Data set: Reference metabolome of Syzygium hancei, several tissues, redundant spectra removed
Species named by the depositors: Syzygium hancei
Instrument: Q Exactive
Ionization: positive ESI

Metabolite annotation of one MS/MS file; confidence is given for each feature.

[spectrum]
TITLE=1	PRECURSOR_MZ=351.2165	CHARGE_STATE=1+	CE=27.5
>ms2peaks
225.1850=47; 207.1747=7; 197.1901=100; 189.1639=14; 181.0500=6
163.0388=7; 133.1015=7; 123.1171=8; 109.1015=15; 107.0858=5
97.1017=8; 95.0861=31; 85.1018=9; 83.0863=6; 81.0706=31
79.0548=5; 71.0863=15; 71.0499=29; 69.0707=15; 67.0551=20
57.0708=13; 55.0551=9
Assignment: C20H31O5+; most likely C20H30O5 as [M+H]+. No structure assigned.
Assigned peaks: 55.0551 C4H7+; 57.0708 C4H9+; 67.0551 C5H7+; 69.0707 C5H9+; 71.0499 C4H7O+; 71.0863 C5H11+; 79.0548 C6H7+; 81.0706 C6H9+; 83.0863 C6H11+; 85.1018 C6H13+; 95.0861 C7H11+; 97.1017 C7H13+; 107.0858 C8H11+; 109.1015 C8H13+; 123.1171 C9H15+; 133.1015 C10H13+; 163.0388 C9H7O3+ (loss of C11H24O2); 181.0500 C9H9O4+ (loss of C11H22O); 189.1639 C14H21+ (loss of C6H10O5); 197.1901 C13H25O+ (loss of C7H6O4); 207.1747 C14H23O+ (loss of C6H8O4); 225.1850 C14H25O2+ (loss of C6H6O3)

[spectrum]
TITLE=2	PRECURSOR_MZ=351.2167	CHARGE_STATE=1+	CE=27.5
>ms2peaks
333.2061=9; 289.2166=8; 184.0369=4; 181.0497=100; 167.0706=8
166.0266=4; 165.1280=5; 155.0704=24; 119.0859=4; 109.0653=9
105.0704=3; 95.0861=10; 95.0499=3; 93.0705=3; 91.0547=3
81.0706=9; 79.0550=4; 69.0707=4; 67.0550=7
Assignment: The ion is C20H31O5+.
Assigned peaks: 67.0550 C5H7+; 81.0706 C6H9+; 95.0861 C7H11+; 109.0653 C7H9O+; 119.0859 C9H11+; 155.0704 C8H11O3+ (loss of C12H20O2); 165.1280 C11H17O+ (loss of C9H14O4); 167.0706 C9H11O3+ (loss of C11H20O2); 181.0497 C9H9O4+ (loss of C11H22O); 289.2166 C19H29O2+ (loss of CH2O3); 333.2061 C20H29O4+ (loss of H2O)

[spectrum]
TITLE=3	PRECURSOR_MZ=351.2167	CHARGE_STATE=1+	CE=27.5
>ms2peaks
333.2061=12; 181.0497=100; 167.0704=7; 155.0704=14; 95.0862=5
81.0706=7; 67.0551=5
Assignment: C20H31O5+; most likely C20H30O5 as [M+H]+. No structure assigned.
Assigned peaks: 67.0551 C5H7+; 81.0706 C6H9+; 95.0862 C7H11+; 155.0704 C8H11O3+ (loss of C12H20O2); 167.0704 C9H11O3+ (loss of C11H20O2); 181.0497 C9H9O4+ (loss of C11H22O); 333.2061 C20H29O4+ (loss of H2O)

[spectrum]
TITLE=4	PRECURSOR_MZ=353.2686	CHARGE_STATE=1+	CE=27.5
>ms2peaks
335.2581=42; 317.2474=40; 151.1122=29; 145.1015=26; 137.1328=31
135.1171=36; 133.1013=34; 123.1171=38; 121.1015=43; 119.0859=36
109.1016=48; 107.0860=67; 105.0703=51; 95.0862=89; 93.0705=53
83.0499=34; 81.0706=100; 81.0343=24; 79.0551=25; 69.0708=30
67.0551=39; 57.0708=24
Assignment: C21H37O4+; most likely C21H36O4 as [M+H]+. No structure assigned.
Assigned peaks: 57.0708 C4H9+; 67.0551 C5H7+; 69.0708 C5H9+; 79.0551 C6H7+; 81.0343 C5H5O+; 81.0706 C6H9+; 83.0499 C5H7O+; 93.0705 C7H9+; 95.0862 C7H11+; 105.0703 C8H9+; 107.0860 C8H11+; 109.1016 C8H13+; 119.0859 C9H11+; 121.1015 C9H13+; 123.1171 C9H15+; 133.1013 C10H13+; 135.1171 C10H15+; 137.1328 C10H17+; 145.1015 C11H13+; 151.1122 C10H15O+; 317.2474 C21H33O2+ (loss of 2 H2O); 335.2581 C21H35O3+ (loss of H2O)

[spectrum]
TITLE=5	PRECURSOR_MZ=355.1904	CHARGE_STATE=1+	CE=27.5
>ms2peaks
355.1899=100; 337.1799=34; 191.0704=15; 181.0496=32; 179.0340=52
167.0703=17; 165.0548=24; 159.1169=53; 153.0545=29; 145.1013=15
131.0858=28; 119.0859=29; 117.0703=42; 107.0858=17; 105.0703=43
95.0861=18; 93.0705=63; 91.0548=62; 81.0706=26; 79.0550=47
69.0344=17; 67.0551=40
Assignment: The ion is C22H27O4+.
Assigned peaks: 67.0551 C5H7+; 69.0344 C4H5O+; 79.0550 C6H7+; 81.0706 C6H9+; 91.0548 C7H7+; 93.0705 C7H9+; 95.0861 C7H11+; 105.0703 C8H9+; 107.0858 C8H11+; 117.0703 C9H9+; 119.0859 C9H11+; 131.0858 C10H11+; 145.1013 C11H13+; 153.0545 C8H9O3+; 159.1169 C12H15+ (loss of C10H12O4); 165.0548 C9H9O3+ (loss of C13H18O); 167.0703 C9H11O3+ (loss of C13H16O); 179.0340 C9H7O4+ (loss of C13H20); 181.0496 C9H9O4+ (loss of C13H18); 191.0704 C11H11O3+ (loss of C11H16O); 337.1799 C22H25O3+ (loss of H2O); 355.1899 C22H27O4+ precursor

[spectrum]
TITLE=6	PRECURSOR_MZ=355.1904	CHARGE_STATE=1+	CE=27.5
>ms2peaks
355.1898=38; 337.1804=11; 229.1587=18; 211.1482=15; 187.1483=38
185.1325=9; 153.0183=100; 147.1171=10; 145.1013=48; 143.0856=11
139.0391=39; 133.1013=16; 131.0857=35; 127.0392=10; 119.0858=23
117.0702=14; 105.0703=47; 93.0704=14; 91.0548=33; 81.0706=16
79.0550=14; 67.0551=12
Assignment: The ion is C22H27O4+.
Assigned peaks: 67.0551 C5H7+; 79.0550 C6H7+; 81.0706 C6H9+; 91.0548 C7H7+; 93.0704 C7H9+; 105.0703 C8H9+; 117.0702 C9H9+; 119.0858 C9H11+; 127.0392 C6H7O3+; 131.0857 C10H11+; 133.1013 C10H13+; 139.0391 C7H7O3+; 143.0856 C11H11+; 145.1013 C11H13+; 147.1171 C11H15+; 153.0183 C7H5O4+; 185.1325 C14H17+ (loss of C8H10O4); 187.1483 C14H19+ (loss of C8H8O4); 211.1482 C16H19+ (loss of C6H8O4); 229.1587 C16H21O+ (loss of C6H6O3); 337.1804 C22H25O3+ (loss of H2O); 355.1898 C22H27O4+ precursor

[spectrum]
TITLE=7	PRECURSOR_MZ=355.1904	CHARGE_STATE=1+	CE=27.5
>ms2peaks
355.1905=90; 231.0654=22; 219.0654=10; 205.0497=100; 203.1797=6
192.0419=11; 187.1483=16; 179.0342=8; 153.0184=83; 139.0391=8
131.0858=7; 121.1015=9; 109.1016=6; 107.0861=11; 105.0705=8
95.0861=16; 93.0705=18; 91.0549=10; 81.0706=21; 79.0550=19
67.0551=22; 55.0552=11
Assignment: Tentative composition C22H27O4+.
Assigned peaks: 55.0552 C4H7+; 67.0551 C5H7+; 79.0550 C6H7+; 81.0706 C6H9+; 91.0549 C7H7+; 93.0705 C7H9+; 95.0861 C7H11+; 105.0705 C8H9+; 107.0861 C8H11+; 109.1016 C8H13+; 121.1015 C9H13+; 131.0858 C10H11+; 139.0391 C7H7O3+; 153.0184 C7H5O4+; 179.0342 C9H7O4+ (loss of C13H20); 187.1483 C14H19+ (loss of C8H8O4); 192.0419 C10H8O4+•; 203.1797 C15H23+ (loss of C7H4O4); 205.0497 C11H9O4+ (loss of C11H18); 219.0654 C12H11O4+ (loss of C10H16); 231.0654 C13H11O4+ (loss of C9H16); 355.1905 C22H27O4+ precursor

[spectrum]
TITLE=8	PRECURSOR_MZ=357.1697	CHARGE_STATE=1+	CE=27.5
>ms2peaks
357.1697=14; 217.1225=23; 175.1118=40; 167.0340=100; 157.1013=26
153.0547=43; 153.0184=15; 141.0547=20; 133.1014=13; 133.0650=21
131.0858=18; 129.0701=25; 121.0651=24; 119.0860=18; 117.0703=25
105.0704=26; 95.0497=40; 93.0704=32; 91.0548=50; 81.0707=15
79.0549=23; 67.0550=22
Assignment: The ion is C21H25O5+.
Assigned peaks: 67.0550 C5H7+; 79.0549 C6H7+; 81.0707 C6H9+; 91.0548 C7H7+; 93.0704 C7H9+; 95.0497 C6H7O+; 105.0704 C8H9+; 117.0703 C9H9+; 119.0860 C9H11+; 121.0651 C8H9O+; 129.0701 C10H9+; 131.0858 C10H11+; 133.0650 C9H9O+; 133.1014 C10H13+; 141.0547 C7H9O3+; 153.0184 C7H5O4+; 153.0547 C8H9O3+; 157.1013 C12H13+; 167.0340 C8H7O4+ (loss of C13H18O); 175.1118 C12H15O+ (loss of C9H10O4); 217.1225 C14H17O2+ (loss of C7H8O3); 357.1697 C21H25O5+ precursor

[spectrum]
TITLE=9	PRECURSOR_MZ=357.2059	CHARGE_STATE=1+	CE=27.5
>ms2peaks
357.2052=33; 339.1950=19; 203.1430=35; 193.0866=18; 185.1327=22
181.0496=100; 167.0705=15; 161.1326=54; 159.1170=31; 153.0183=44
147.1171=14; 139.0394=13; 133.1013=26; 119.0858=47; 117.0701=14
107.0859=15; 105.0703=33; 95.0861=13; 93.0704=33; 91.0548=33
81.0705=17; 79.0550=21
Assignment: The ion is C22H29O4+.
Assigned peaks: 79.0550 C6H7+; 81.0705 C6H9+; 91.0548 C7H7+; 93.0704 C7H9+; 95.0861 C7H11+; 105.0703 C8H9+; 107.0859 C8H11+; 117.0701 C9H9+; 119.0858 C9H11+; 133.1013 C10H13+; 139.0394 C7H7O3+; 147.1171 C11H15+; 153.0183 C7H5O4+; 159.1170 C12H15+ (loss of C10H14O4); 161.1326 C12H17+ (loss of C10H12O4); 167.0705 C9H11O3+ (loss of C13H18O); 181.0496 C9H9O4+ (loss of C13H20); 185.1327 C14H17+ (loss of C8H12O4); 193.0866 C11H13O3+ (loss of C11H16O); 203.1430 C14H19O+ (loss of C8H10O3); 357.2052 C22H29O4+ precursor

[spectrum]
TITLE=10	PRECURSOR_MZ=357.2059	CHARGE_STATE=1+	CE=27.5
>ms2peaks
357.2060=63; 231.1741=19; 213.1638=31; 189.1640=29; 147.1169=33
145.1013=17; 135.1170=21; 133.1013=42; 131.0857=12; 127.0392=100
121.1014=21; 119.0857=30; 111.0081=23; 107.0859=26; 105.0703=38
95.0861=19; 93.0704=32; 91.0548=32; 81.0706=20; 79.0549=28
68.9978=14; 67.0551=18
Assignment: C22H29O4+; most likely C22H28O4 as [M+H]+. No structure assigned.
Assigned peaks: 67.0551 C5H7+; 68.9978 C3HO2+; 79.0549 C6H7+; 81.0706 C6H9+; 91.0548 C7H7+; 93.0704 C7H9+; 95.0861 C7H11+; 105.0703 C8H9+; 107.0859 C8H11+; 111.0081 C5H3O3+; 119.0857 C9H11+; 121.1014 C9H13+; 127.0392 C6H7O3+; 131.0857 C10H11+; 133.1013 C10H13+; 135.1170 C10H15+; 145.1013 C11H13+; 147.1169 C11H15+; 189.1640 C14H21+ (loss of C8H8O4); 213.1638 C16H21+ (loss of C6H8O4); 231.1741 C16H23O+ (loss of C6H6O3); 357.2060 C22H29O4+ precursor

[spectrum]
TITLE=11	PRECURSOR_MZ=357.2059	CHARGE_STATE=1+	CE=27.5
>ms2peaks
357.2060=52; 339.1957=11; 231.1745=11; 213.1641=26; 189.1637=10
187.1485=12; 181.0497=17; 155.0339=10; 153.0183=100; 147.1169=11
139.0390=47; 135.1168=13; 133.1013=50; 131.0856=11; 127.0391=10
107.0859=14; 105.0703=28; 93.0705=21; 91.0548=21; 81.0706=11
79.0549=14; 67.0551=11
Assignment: The ion is C22H29O4+.
Assigned peaks: 67.0551 C5H7+; 79.0549 C6H7+; 81.0706 C6H9+; 91.0548 C7H7+; 93.0705 C7H9+; 105.0703 C8H9+; 107.0859 C8H11+; 127.0391 C6H7O3+; 131.0856 C10H11+; 133.1013 C10H13+; 135.1168 C10H15+; 139.0390 C7H7O3+; 147.1169 C11H15+; 153.0183 C7H5O4+; 155.0339 C7H7O4+; 181.0497 C9H9O4+ (loss of C13H20); 187.1485 C14H19+ (loss of C8H10O4); 189.1637 C14H21+ (loss of C8H8O4); 213.1641 C16H21+ (loss of C6H8O4); 231.1745 C16H23O+ (loss of C6H6O3); 339.1957 C22H27O3+ (loss of H2O); 357.2060 C22H29O4+ precursor

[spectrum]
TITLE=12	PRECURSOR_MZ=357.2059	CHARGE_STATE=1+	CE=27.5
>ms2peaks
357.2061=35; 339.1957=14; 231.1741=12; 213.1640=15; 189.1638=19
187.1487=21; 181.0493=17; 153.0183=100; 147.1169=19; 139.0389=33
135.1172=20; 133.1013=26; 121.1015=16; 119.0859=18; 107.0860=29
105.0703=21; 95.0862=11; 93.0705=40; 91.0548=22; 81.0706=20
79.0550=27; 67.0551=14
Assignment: The ion is C22H29O4+.
Assigned peaks: 67.0551 C5H7+; 79.0550 C6H7+; 81.0706 C6H9+; 91.0548 C7H7+; 93.0705 C7H9+; 95.0862 C7H11+; 105.0703 C8H9+; 107.0860 C8H11+; 119.0859 C9H11+; 121.1015 C9H13+; 133.1013 C10H13+; 135.1172 C10H15+; 139.0389 C7H7O3+; 147.1169 C11H15+; 153.0183 C7H5O4+; 181.0493 C9H9O4+ (loss of C13H20); 187.1487 C14H19+ (loss of C8H10O4); 189.1638 C14H21+ (loss of C8H8O4); 213.1640 C16H21+ (loss of C6H8O4); 231.1741 C16H23O+ (loss of C6H6O3); 339.1957 C22H27O3+ (loss of H2O); 357.2061 C22H29O4+ precursor

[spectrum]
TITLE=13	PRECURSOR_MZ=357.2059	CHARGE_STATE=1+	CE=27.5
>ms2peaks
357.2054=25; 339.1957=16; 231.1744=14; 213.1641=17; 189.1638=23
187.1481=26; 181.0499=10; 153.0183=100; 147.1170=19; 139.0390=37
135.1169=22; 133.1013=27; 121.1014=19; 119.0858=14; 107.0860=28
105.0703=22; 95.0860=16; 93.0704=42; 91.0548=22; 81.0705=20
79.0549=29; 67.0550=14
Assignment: The ion is C22H29O4+.
Assigned peaks: 67.0550 C5H7+; 79.0549 C6H7+; 81.0705 C6H9+; 91.0548 C7H7+; 93.0704 C7H9+; 95.0860 C7H11+; 105.0703 C8H9+; 107.0860 C8H11+; 119.0858 C9H11+; 121.1014 C9H13+; 133.1013 C10H13+; 135.1169 C10H15+; 139.0390 C7H7O3+; 147.1170 C11H15+; 153.0183 C7H5O4+; 181.0499 C9H9O4+ (loss of C13H20); 187.1481 C14H19+ (loss of C8H10O4); 189.1638 C14H21+ (loss of C8H8O4); 213.1641 C16H21+ (loss of C6H8O4); 231.1744 C16H23O+ (loss of C6H6O3); 339.1957 C22H27O3+ (loss of H2O); 357.2054 C22H29O4+ precursor

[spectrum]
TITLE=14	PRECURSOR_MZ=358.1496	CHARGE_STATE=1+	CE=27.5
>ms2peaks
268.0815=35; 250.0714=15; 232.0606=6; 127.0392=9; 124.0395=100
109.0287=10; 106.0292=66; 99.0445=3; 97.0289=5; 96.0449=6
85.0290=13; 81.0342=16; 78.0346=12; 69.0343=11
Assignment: C16H24NO8+; most likely C16H23NO8 as [M+H]+. No structure assigned.
Assigned peaks: 69.0343 C4H5O+; 78.0346 C5H4N+; 81.0342 C5H5O+; 85.0290 C4H5O2+; 96.0449 C5H6NO+; 97.0289 C5H5O2+; 106.0292 C6H4NO+; 109.0287 C6H5O2+; 124.0395 C6H6NO2+; 127.0392 C6H7O3+; 268.0815 C12H14NO6+ (loss of C4H10O2)

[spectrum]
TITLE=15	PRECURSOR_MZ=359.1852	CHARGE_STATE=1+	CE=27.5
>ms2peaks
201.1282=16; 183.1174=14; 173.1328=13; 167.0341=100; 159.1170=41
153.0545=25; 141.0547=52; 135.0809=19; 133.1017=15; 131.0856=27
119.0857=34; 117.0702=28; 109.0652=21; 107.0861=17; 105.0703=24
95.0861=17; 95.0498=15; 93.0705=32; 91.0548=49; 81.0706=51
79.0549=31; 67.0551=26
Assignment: The ion is C21H27O5+.
Assigned peaks: 67.0551 C5H7+; 79.0549 C6H7+; 81.0706 C6H9+; 91.0548 C7H7+; 93.0705 C7H9+; 95.0498 C6H7O+; 95.0861 C7H11+; 105.0703 C8H9+; 107.0861 C8H11+; 109.0652 C7H9O+; 117.0702 C9H9+; 119.0857 C9H11+; 131.0856 C10H11+; 133.1017 C10H13+; 135.0809 C9H11O+; 141.0547 C7H9O3+; 153.0545 C8H9O3+; 159.1170 C12H15+; 167.0341 C8H7O4+ (loss of C13H20O); 173.1328 C13H17+ (loss of C8H10O5); 183.1174 C14H15+ (loss of C7H12O5); 201.1282 C14H17O+ (loss of C7H10O4)

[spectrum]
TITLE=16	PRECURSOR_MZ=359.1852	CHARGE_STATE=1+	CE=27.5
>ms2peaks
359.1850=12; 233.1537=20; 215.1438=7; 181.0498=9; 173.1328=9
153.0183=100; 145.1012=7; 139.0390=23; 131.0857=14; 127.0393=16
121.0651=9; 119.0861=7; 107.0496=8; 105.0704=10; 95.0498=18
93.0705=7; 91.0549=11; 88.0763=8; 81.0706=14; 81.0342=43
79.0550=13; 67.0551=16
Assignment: C21H27O5+; most likely C21H26O5 as [M+H]+. No structure assigned.
Assigned peaks: 67.0551 C5H7+; 79.0550 C6H7+; 81.0342 C5H5O+; 81.0706 C6H9+; 91.0549 C7H7+; 93.0705 C7H9+; 95.0498 C6H7O+; 105.0704 C8H9+; 107.0496 C7H7O+; 119.0861 C9H11+; 121.0651 C8H9O+; 127.0393 C6H7O3+; 131.0857 C10H11+; 139.0390 C7H7O3+; 145.1012 C11H13+; 153.0183 C7H5O4+; 173.1328 C13H17+ (loss of C8H10O5); 181.0498 C9H9O4+ (loss of C12H18O); 215.1438 C15H19O+ (loss of C6H8O4); 233.1537 C15H21O2+ (loss of C6H6O3); 359.1850 C21H27O5+ precursor

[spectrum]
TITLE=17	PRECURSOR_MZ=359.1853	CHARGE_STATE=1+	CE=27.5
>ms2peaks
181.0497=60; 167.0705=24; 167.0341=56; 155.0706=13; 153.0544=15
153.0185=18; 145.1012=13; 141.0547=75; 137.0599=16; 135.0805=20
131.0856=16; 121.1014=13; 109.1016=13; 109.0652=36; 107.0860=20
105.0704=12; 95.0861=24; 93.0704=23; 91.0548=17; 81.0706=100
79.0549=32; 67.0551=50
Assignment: The ion is C21H27O5+.
Assigned peaks: 67.0551 C5H7+; 79.0549 C6H7+; 81.0706 C6H9+; 91.0548 C7H7+; 93.0704 C7H9+; 95.0861 C7H11+; 105.0704 C8H9+; 107.0860 C8H11+; 109.0652 C7H9O+; 109.1016 C8H13+; 121.1014 C9H13+; 131.0856 C10H11+; 135.0805 C9H11O+; 137.0599 C8H9O2+; 141.0547 C7H9O3+; 145.1012 C11H13+; 153.0185 C7H5O4+; 153.0544 C8H9O3+; 155.0706 C8H11O3+; 167.0341 C8H7O4+ (loss of C13H20O); 167.0705 C9H11O3+ (loss of C12H16O2); 181.0497 C9H9O4+ (loss of C12H18O)

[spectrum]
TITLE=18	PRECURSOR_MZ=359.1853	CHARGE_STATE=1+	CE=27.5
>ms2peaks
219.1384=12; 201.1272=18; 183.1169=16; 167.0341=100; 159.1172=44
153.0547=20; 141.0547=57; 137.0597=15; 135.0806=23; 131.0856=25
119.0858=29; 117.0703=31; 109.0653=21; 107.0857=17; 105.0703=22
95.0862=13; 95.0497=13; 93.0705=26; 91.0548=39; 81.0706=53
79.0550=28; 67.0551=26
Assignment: The ion is C21H27O5+.
Assigned peaks: 67.0551 C5H7+; 79.0550 C6H7+; 81.0706 C6H9+; 91.0548 C7H7+; 93.0705 C7H9+; 95.0497 C6H7O+; 95.0862 C7H11+; 105.0703 C8H9+; 107.0857 C8H11+; 109.0653 C7H9O+; 117.0703 C9H9+; 119.0858 C9H11+; 131.0856 C10H11+; 135.0806 C9H11O+; 137.0597 C8H9O2+; 141.0547 C7H9O3+; 153.0547 C8H9O3+; 159.1172 C12H15+; 167.0341 C8H7O4+ (loss of C13H20O); 183.1169 C14H15+ (loss of C7H12O5); 201.1272 C14H17O+ (loss of C7H10O4); 219.1384 C14H19O2+ (loss of C7H8O3)

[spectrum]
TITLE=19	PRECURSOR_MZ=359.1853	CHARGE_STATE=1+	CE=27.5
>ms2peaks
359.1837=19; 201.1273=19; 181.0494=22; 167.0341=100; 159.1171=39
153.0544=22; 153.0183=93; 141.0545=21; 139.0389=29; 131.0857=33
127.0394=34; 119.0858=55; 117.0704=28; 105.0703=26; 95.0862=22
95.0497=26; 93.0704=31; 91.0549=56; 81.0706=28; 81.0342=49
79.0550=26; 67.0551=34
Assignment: The ion is C21H27O5+.
Assigned peaks: 67.0551 C5H7+; 79.0550 C6H7+; 81.0342 C5H5O+; 81.0706 C6H9+; 91.0549 C7H7+; 93.0704 C7H9+; 95.0497 C6H7O+; 95.0862 C7H11+; 105.0703 C8H9+; 117.0704 C9H9+; 119.0858 C9H11+; 127.0394 C6H7O3+; 131.0857 C10H11+; 139.0389 C7H7O3+; 141.0545 C7H9O3+; 153.0183 C7H5O4+; 153.0544 C8H9O3+; 159.1171 C12H15+; 167.0341 C8H7O4+ (loss of C13H20O); 181.0494 C9H9O4+ (loss of C12H18O); 201.1273 C14H17O+ (loss of C7H10O4); 359.1837 C21H27O5+ precursor

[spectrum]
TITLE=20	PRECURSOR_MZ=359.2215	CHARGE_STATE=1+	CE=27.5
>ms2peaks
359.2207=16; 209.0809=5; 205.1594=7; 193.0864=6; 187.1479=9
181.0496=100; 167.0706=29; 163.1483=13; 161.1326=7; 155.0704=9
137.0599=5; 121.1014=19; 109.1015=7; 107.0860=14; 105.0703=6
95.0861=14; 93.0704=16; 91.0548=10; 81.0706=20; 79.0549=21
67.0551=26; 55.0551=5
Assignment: The ion is C22H31O4+.
Assigned peaks: 55.0551 C4H7+; 67.0551 C5H7+; 79.0549 C6H7+; 81.0706 C6H9+; 91.0548 C7H7+; 93.0704 C7H9+; 95.0861 C7H11+; 105.0703 C8H9+; 107.0860 C8H11+; 109.1015 C8H13+; 121.1014 C9H13+; 137.0599 C8H9O2+; 155.0704 C8H11O3+; 161.1326 C12H17+ (loss of C10H14O4); 163.1483 C12H19+ (loss of C10H12O4); 167.0706 C9H11O3+ (loss of C13H20O); 181.0496 C9H9O4+ (loss of C13H22); 187.1479 C14H19+ (loss of C8H12O4); 193.0864 C11H13O3+ (loss of C11H18O); 205.1594 C14H21O+ (loss of C8H10O3); 209.0809 C11H13O4+ (loss of C11H18); 359.2207 C22H31O4+ precursor

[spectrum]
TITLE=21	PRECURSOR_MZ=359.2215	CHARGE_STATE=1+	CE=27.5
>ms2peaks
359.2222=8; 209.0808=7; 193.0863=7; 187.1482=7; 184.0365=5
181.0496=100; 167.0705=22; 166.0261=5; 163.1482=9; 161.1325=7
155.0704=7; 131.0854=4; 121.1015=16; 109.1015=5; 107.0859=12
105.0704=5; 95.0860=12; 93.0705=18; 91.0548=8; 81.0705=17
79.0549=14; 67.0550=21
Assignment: The ion is C22H31O4+.
Assigned peaks: 67.0550 C5H7+; 79.0549 C6H7+; 81.0705 C6H9+; 91.0548 C7H7+; 93.0705 C7H9+; 95.0860 C7H11+; 105.0704 C8H9+; 107.0859 C8H11+; 109.1015 C8H13+; 121.1015 C9H13+; 131.0854 C10H11+; 155.0704 C8H11O3+; 161.1325 C12H17+ (loss of C10H14O4); 163.1482 C12H19+ (loss of C10H12O4); 167.0705 C9H11O3+ (loss of C13H20O); 181.0496 C9H9O4+ (loss of C13H22); 187.1482 C14H19+ (loss of C8H12O4); 193.0863 C11H13O3+ (loss of C11H18O); 209.0808 C11H13O4+ (loss of C11H18); 359.2222 C22H31O4+ precursor

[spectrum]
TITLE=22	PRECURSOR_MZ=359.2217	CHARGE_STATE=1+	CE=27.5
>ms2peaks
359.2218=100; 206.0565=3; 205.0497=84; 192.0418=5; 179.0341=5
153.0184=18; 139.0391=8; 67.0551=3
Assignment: The ion is C22H31O4+.
Assigned peaks: 139.0391 C7H7O3+; 153.0184 C7H5O4+; 179.0341 C9H7O4+ (loss of C13H24); 205.0497 C11H9O4+ (loss of C11H22); 359.2218 C22H31O4+ precursor

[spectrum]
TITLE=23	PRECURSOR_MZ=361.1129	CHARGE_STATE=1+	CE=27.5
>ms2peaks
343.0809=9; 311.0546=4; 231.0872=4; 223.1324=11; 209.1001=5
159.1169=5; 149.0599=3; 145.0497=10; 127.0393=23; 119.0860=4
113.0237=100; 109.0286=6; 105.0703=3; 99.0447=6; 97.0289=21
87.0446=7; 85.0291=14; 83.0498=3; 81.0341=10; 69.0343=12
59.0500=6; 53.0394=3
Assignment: C15H21O10+; most likely C15H20O10 as [M+H]+. No structure assigned.
Assigned peaks: 59.0500 C3H7O+; 69.0343 C4H5O+; 81.0341 C5H5O+; 85.0291 C4H5O2+; 87.0446 C4H7O2+; 97.0289 C5H5O2+; 99.0447 C5H7O2+; 109.0286 C6H5O2+; 113.0237 C5H5O3+; 127.0393 C6H7O3+; 145.0497 C6H9O4+; 159.1169 C12H15+

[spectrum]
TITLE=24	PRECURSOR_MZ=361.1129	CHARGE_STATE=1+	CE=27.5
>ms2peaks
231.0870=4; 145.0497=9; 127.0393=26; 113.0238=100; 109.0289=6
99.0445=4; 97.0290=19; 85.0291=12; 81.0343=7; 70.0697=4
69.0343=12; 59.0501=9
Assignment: C15H21O10+; most likely C15H20O10 as [M+H]+. No structure assigned.
Assigned peaks: 59.0501 C3H7O+; 69.0343 C4H5O+; 81.0343 C5H5O+; 85.0291 C4H5O2+; 97.0290 C5H5O2+; 109.0289 C6H5O2+; 113.0238 C5H5O3+; 127.0393 C6H7O3+; 145.0497 C6H9O4+

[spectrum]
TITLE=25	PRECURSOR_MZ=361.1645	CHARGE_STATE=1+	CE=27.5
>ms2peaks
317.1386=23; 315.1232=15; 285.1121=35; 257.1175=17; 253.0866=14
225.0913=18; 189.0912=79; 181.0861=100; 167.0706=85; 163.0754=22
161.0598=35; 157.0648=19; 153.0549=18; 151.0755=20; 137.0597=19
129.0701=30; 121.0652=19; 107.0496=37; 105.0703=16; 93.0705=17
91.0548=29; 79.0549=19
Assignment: The ion is C20H25O6+.
Assigned peaks: 79.0549 C6H7+; 91.0548 C7H7+; 93.0705 C7H9+; 105.0703 C8H9+; 107.0496 C7H7O+; 121.0652 C8H9O+; 129.0701 C10H9+; 137.0597 C8H9O2+; 151.0755 C9H11O2+; 153.0549 C8H9O3+; 157.0648 C11H9O+; 161.0598 C10H9O2+; 163.0754 C10H11O2+ (loss of C10H14O4); 167.0706 C9H11O3+ (loss of C11H14O3); 181.0861 C10H13O3+ (loss of C10H12O3); 189.0912 C12H13O2+ (loss of C8H12O4); 225.0913 C15H13O2+ (loss of C5H12O4); 257.1175 C16H17O3+ (loss of C4H8O3); 285.1121 C17H17O4+ (loss of C3H8O2); 315.1232 C18H19O5+ (loss of C2H6O); 317.1386 C18H21O5+ (loss of C2H4O)
